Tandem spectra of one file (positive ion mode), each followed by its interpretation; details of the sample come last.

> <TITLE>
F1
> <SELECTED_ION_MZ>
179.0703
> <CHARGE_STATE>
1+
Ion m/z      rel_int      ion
56.965       60
57.034       82           C3H5O+
81.070       71           C6H9+ (loss of C4H2O3)
91.054       75           C7H7+ (loss of C3H4O3)
95.049       414          C6H7O+ (loss of C4H4O2)
95.086       74           C7H11+ (loss of C3O3)
105.070      278          C8H9+ (loss of C2H2O3)
107.049      64           C7H7O+ (loss of C3H4O2)
111.044      61           C6H7O2+ (loss of C4H4O)
119.049      211          C8H7O+ (loss of C2H4O2)
120.045      122
133.065      333          C9H9O+ (loss of CH2O2)
135.044      122          C8H7O2+ (loss of C2H4O)
137.060      114          C8H9O2+ (loss of C2H2O)
151.075      78           C9H11O2+ (loss of CO)
161.060      487          C10H9O2+ (loss of H2O)
161.132      103
179.070      999          precursor
-> Ion C10H11O3+, likely [M+H]+ of C10H10O3; structure open. (p = 0.86). Eluted at 381 s.

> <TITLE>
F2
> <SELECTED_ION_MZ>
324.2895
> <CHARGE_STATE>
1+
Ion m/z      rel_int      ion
62.060       999          C2H8NO+
67.054       72           C5H7+
69.070       280          C5H9+
81.070       162          C6H9+
93.070       77           C7H9+
95.086       178          C7H11+
98.975       82
107.086      89           C8H11+
109.101      97           C8H13+
116.986      92
119.086      48           C9H11+
121.032      59
121.101      59           C9H13+
134.997      82
135.117      72           C10H15+
242.125      72
306.280      48           C20H36NO+ (loss of H2O)
324.289      203          precursor
-> N-acylethanolamine; NAE 18:2; C20H37NO2; [M+H]+. The chain is known only by its carbons and double bonds. Eluted at 375 s.

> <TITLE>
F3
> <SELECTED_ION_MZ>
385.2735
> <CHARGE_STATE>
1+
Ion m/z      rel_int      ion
81.070       102          C6H9+
95.086       157          C7H11+
107.086      129          C8H11+
109.101      112          C8H13+
119.086      96           C9H11+
121.101      97           C9H13+
135.117      133          C10H15+
149.133      110          C11H17+
163.148      90           C12H19+
185.133      237          C14H17+
213.128      161          C15H17O+
231.138      258          C15H19O2+
321.257      197          C24H33+ (loss of CH2O2 + H2O)
339.268      120          C24H35O+ (loss of CH2O2)
349.253      185          C25H33O+ (loss of 2 H2O)
367.263      510          C25H35O2+ (loss of H2O)
368.266      94
385.274      999          precursor
-> The ion is C25H37O3+. (p = 1.00). Eluted at 373 s.

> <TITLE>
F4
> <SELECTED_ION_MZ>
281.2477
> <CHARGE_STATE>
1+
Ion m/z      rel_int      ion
55.055       355          C4H7+
57.070       452          C4H9+
67.054       442          C5H7+
69.070       999          C5H9+
71.086       345          C5H11+
81.070       849          C6H9+
83.086       985          C6H11+
95.086       888          C7H11+
97.101       851          C7H13+
107.086      294          C8H11+
109.101      587          C8H13+
111.117      399          C8H15+
121.101      273          C9H13+
133.101      331          C10H13+
147.117      301          C11H15+
183.065      281
245.227      403          C18H29+ (loss of 2 H2O)
263.237      348          C18H31O+ (loss of H2O)
-> The ion is C18H33O2+. (p = 1.00). Eluted at 372 s.

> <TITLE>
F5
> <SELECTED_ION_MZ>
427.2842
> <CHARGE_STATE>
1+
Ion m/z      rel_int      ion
81.070       121          C6H9+
95.086       177          C7H11+
107.086      155          C8H11+
109.101      127          C8H13+
119.086      98           C9H11+
121.101      96           C9H13+
135.117      141          C10H15+
149.133      102          C11H17+
163.148      110          C12H19+
185.133      133          C14H17+
213.128      257          C15H17O+
321.257      128          C24H33+
349.253      857          C25H33O+ (loss of C2H6O3)
350.256      108
367.263      999          C25H35O2+ (loss of C2H4O2)
368.266      140
385.273      102          C25H37O3+ (loss of C2H2O)
427.284      101          precursor
-> The ion is C27H39O4+. (p = 0.99). Eluted at 375 s.

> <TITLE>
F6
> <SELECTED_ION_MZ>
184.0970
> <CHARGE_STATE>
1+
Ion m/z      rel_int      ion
72.081       28           C4H10N+
81.070       40           C6H9+
86.096       31           C5H12N+ (loss of C4H2O3)
97.065       45           C6H9O+ (loss of C3H5NO2)
121.065      34           C8H9O+ (loss of CH5NO2)
121.101      40
123.044      28           C7H7O2+ (loss of C2H7NO)
125.060      261          C7H9O2+ (loss of C2H5NO)
139.075      365          C8H11O2+ (loss of CH3NO)
141.054      31           C7H9O3+ (loss of C2H5N)
142.050      61           C6H8NO3+ (loss of C3H6)
142.086      43           C7H12NO2+ (loss of C2H2O)
157.086      54           C8H13O3+ (loss of HCN)
165.091      31
166.086      94           C9H12NO2+ (loss of H2O)
167.070      216          C9H11O3+ (loss of NH3)
167.107      28
184.097      999          precursor
-> The ion is C9H14NO3+. (p = 1.00). Eluted at 373 s.

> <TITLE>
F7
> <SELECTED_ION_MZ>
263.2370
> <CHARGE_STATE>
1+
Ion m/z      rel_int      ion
67.054       324          C5H7+
81.070       535          C6H9+
83.086       137          C6H11+
93.070       115          C7H9+
95.086       549          C7H11+
107.086      112          C8H11+
109.101      391          C8H13+
121.101      175          C9H13+
123.117      225          C9H15+
133.101      133          C10H13+
135.117      113          C10H15+
147.117      116          C11H15+
149.133      104          C11H17+
161.133      148          C12H17+
165.164      117          C12H21+ (loss of C6H10O)
175.148      108          C13H19+ (loss of C5H12O)
245.226      481          C18H29+ (loss of H2O)
263.237      999          precursor
-> The ion is C18H31O+. Class: Fatty Acyls. (p = 1.00). Eluted at 371 s.

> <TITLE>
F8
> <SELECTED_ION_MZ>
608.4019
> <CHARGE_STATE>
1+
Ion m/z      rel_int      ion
58.065       211          C3H8N+
86.060       133          C4H8NO+
100.112      196          C6H14N+
114.055      553          C5H8NO2+
157.097      407          C7H13N2O2+
175.108      145          C7H15N2O3+
184.073      78
194.118      999          C11H16NO2+
212.128      132          C11H18NO3+
213.160      180          C11H21N2O2+
271.165      148          C13H23N2O4+
340.223      122          C17H30N3O4+
368.254      142          C19H34N3O4+
453.307      815          C23H41N4O5+
454.310      130
481.302      818          C24H41N4O6+
482.305      134
608.402      563          precursor
-> Ion C31H54N5O7+, likely [M+H]+ of C31H53N5O7; structure open. Class: Peptidomimetics. (p = 1.00). Eluted at 383 s.
Possible structures for C31H53N5O7 [M+H]+ (probability): CCC(C)C1NC(=O)C2CCCN2C(=O)C(C(C)CC)OC(=O)CCNC(=O)C(C)N(C)C(=O)C(C(C)CC)N(C)C1=O: 7%; CCC(C)C1N=C(O)C2CCCN2C(=O)C(CC(C)C)OC(=O)CCN=C(O)C(C)N(C)C(=O)C(C(C)CC)N(C)C1=O: 6%; not listed: 87%

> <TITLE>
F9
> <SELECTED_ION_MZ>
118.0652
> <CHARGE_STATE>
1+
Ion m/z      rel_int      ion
53.039       113          C4H5+ (loss of C4H3N)
55.055       39
58.065       42
59.073       42
60.045       43
65.039       30
72.044       32
72.081       310
91.054       893          C7H7+ (loss of HCN)
95.049       299
100.076      31
105.045      52
118.065      999          precursor
-> The ion is C8H8N+. (p = 1.00). Eluted at 382 s.

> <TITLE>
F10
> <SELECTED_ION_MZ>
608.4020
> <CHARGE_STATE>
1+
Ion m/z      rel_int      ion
58.065       215          C3H8N+
86.060       130          C4H8NO+
100.112      213          C6H14N+
114.055      544          C5H8NO2+
157.097      391          C7H13N2O2+
175.108      150          C7H15N2O3+
194.118      999          C11H16NO2+
195.121      69
212.128      127          C11H18NO3+
213.160      175          C11H21N2O2+
271.165      159          C13H23N2O4+
340.223      124          C17H30N3O4+
368.255      123          C19H34N3O4+
453.307      818          C23H41N4O5+
454.310      130
481.302      790          C24H41N4O6+
482.305      115
608.402      577          precursor
-> Ion C31H54N5O7+, likely [M+H]+ of C31H53N5O7; structure open. Class: Peptidomimetics. (p = 1.00). Eluted at 372 s.
Possible structures for C31H53N5O7 [M+H]+ (probability): CCC(C)C1NC(=O)C2CCCN2C(=O)C(C(C)CC)OC(=O)CCNC(=O)C(C)N(C)C(=O)C(C(C)CC)N(C)C1=O: 7%; CCC(C)C1N=C(O)C2CCCN2C(=O)C(CC(C)C)OC(=O)CCN=C(O)C(C)N(C)C(=O)C(C(C)CC)N(C)C1=O: 6%; not listed: 87%

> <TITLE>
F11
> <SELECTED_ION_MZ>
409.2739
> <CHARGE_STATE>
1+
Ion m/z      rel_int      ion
84.081       54
95.086       36
135.117      41           C10H15+
185.133      91           C14H17+
213.128      105          C15H17O+
255.174      41           C18H23O+
321.257      249          C24H33+ (loss of C3H4O3)
322.261      41
349.252      999          C25H33O+ (loss of C2H4O2)
350.256      168
409.274      157          precursor
-> The ion is C27H37O3+. (p = 0.96). Eluted at 373 s.

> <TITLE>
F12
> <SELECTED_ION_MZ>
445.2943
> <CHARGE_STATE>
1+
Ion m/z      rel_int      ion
69.070       301          C5H9+
95.086       214          C7H11+
97.065       196          C6H9O+
121.101      182          C9H13+
181.122      226          C11H17O2+
214.107      201
265.159      359
267.174      231          C19H23O+
283.169      189          C19H23O2+
285.185      310          C19H25O2+
349.253      196          C25H33O+ (loss of C2H8O4)
367.263      297          C25H35O2+ (loss of C2H6O3)
385.274      211          C25H37O3+ (loss of C2H4O2)
391.263      181          C27H35O2+ (loss of 3 H2O)
409.273      591          C27H37O3+ (loss of 2 H2O)
427.284      999          C27H39O4+ (loss of H2O)
428.285      218
445.295      790          precursor
-> The ion is C27H41O5+. (p = 0.95). Eluted at 382 s.

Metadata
Sample origin: Alternaria
Mass spectrometer: Q Exactive
Run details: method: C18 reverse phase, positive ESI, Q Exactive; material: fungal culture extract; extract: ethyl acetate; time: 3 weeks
Project: Chemical and Genetic Fungal Diversity
Tags: LCMS, ALTERNARIA
Repository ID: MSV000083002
